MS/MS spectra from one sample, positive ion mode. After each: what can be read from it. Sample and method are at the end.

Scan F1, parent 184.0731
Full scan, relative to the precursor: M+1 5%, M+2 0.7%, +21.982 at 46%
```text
184.0732 : 100 "C5H15NO4P+ (precursor)"
124.9998 : 39 "C2H6O4P+"
86.0963 : 56 "C5H12N+"
60.0810 : 12 "C3H10N+"
```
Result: Ion formula C5H15NO4P+; adduct and structure open. Eluted at 20.4 min.

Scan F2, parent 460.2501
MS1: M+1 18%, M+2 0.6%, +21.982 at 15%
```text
460.2509 : 64 "C18H34N7O7+ (precursor)"
443.2243 : 33 "C18H31N6O7+"
442.2401 : 12 "C18H32N7O6+"
401.2030 : 11 "C17H29N4O7+"
398.2501 : 11 "C17H32N7O4+"
381.2239 : 13 "C17H29N6O4+"
359.2031 : 49 "C14H27N6O5+"
342.1765 : 43 "C14H24N5O5+"
304.1497 : 26 "C12H22N3O6+"
254.1606 : 18
237.1344 : 33 "C11H17N4O2+"
209.1396 : 12 "C10H17N4O+"
195.1127 : 9 "C10H15N2O2+"
185.0921 : 23 "C8H13N2O3+"
157.1083 : 46 "C6H13N4O+"
140.0818 : 9 "C6H10N3O+"
112.0869 : 63 "C5H10N3+"
70.0652 : 100 "C4H8N+"
```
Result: C18H34N7O7+; most likely C18H33N7O7 as [M+H]+. No structure assigned. Eluted at 20.4 min.
Candidates for C18H33N7O7 [M+H]+, with the chance of each: 0.10 CC(O)C(NC(=O)C(CO)NC(=O)C1CCCN1C(=O)C(N)CCCNC(=N)N)C(=O)O (in silico); 0.90 other

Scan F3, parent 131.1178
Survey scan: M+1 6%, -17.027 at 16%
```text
131.1178 : 100 "C6H15N2O+ (precursor)"
129.1021 : 1
113.1072 : 2 "C6H13N2+"
88.0756 : 6 "C4H10NO+"
87.0916 : 1
84.0807 : 1 "C5H10N+"
70.0652 : 1 "C4H8N+"
58.0653 : 1 "C3H8N+"
56.0497 : 1 "C3H6N+"
```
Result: C6H14N2O, [M+H]+: 1-Piperazineethanol or an isomer (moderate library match). OCCN1CCNCC1. Eluted at 20.4 min.

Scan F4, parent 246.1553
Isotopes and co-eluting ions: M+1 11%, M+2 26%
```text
246.1555 : 68 "C9H20N5O3+ (precursor)"
229.1291 : 21 "C9H17N4O3+"
211.1188 : 9 "C9H15N4O2+"
187.1076 : 13 "C8H15N2O3+"
186.1236 : 7 "C8H16N3O2+"
175.1188 : 100 "C6H15N4O2+"
158.0923 : 43 "C6H12N3O2+"
116.0705 : 21 "C5H10NO2+"
115.0865 : 13 "C5H11N2O+"
114.0661 : 31 "C4H8N3O+"
112.0868 : 9 "C5H10N3+"
70.0651 : 30 "C4H8N+"
60.0558 : 17
```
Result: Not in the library, but it fragments like C4:0 N-Acyl Arginine (CCCC(=O)NC(CCCN=C(N)N)C(=O)O) offset by +0.9952 = +N -CH. Formula C9H19N5O3, [M+H]+. Treat the relationship as a lead only. Eluted at 20.5 min.

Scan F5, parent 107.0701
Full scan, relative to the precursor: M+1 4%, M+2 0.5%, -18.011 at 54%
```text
107.0701 : 5 "C4H11O3+ (precursor)"
89.0596 : 100 "C4H9O2+"
63.0441 : 13 "C2H7O2+"
```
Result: Ion formula C4H11O3+; adduct and structure open. Eluted at 20.5 min.

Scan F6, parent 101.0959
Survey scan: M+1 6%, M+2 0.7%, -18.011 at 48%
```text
59.0494 : 4 "C3H7O+"
57.0701 : 100 "C4H9+"
55.0545 : 25 "C4H7+"
53.0025 : 6
```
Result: C6H13O+; most likely C6H12O as [M+H]+. No structure assigned. Likely class: Organooxygen compounds. Eluted at 20.4 min.
Candidates, with the chance of each: 0.16 n-Butyl vinyl ether, C=COCCCC as [M+H]+; 0.04 2-Butoxyethanol, CCCCOCCO as [M+H-H2O]+; 0.04 1-ethenoxy-2-methylpropane, C=COCC(C)C as [M+H]+; 0.03 3-methylpentanal, CCC(C)CC=O as [M+H]+; 0.03 3,3-Dimethylbutyraldehyde, CC(C)(C)CC=O as [M+H]+; 0.70 other

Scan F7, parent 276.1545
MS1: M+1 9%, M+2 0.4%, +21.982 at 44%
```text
259.1282 : 12 "C11H19N2O5+"
213.1232 : 17 "C10H17N2O3+"
167.1178 : 20 "C9H15N2O+"
147.1127 : 29 "C6H15N2O2+ (*NCCCCC(N)C(=O)O)"
130.0862 : 82 "C6H12NO2+ (*CCCCC(N)C(=O)O)"
130.0499 : 15 "C5H8NO3+ (*C(=O)CCC(N)C(=O)O)"
129.1021 : 6 "C6H13N2O+"
84.0807 : 100 "C5H10N+"
84.0443 : 11 "C4H6NO+"
70.0652 : 5 "C4H8N+"
```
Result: Level 2: C11H21N3O5 | [M+H]+ | NC(CCCCNC(=O)CCC(N)C(=O)O)C(=O)O. Eluted at 20.4 min.

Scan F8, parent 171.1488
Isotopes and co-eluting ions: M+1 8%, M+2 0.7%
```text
171.1491 : 100 "C9H19N2O+ (precursor)"
89.0709 : 80 "C3H9N2O+"
83.0854 : 15 "C6H11+"
72.0444 : 50 "C3H6NO+"
55.0545 : 4 "C4H7+"
```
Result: C9H19N2O+; most likely C9H18N2O as [M+H]+. No structure assigned. Eluted at 20.4 min.
Candidates for C9H18N2O [M+H]+, with the chance of each: 0.28 3-Cyclohexyl-1,1-dimethylurea, CN(C)C(=O)NC1CCCCC1; 0.72 other

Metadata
Species: Mus musculus
MS platform: Thermo Exactive Plus Orbitrap
Material: bone marrow-derived macrophages
Genotype: wild type
Treatment: cystine starvation
Time: 9 h
Method: HILIC, positive mode
Sample: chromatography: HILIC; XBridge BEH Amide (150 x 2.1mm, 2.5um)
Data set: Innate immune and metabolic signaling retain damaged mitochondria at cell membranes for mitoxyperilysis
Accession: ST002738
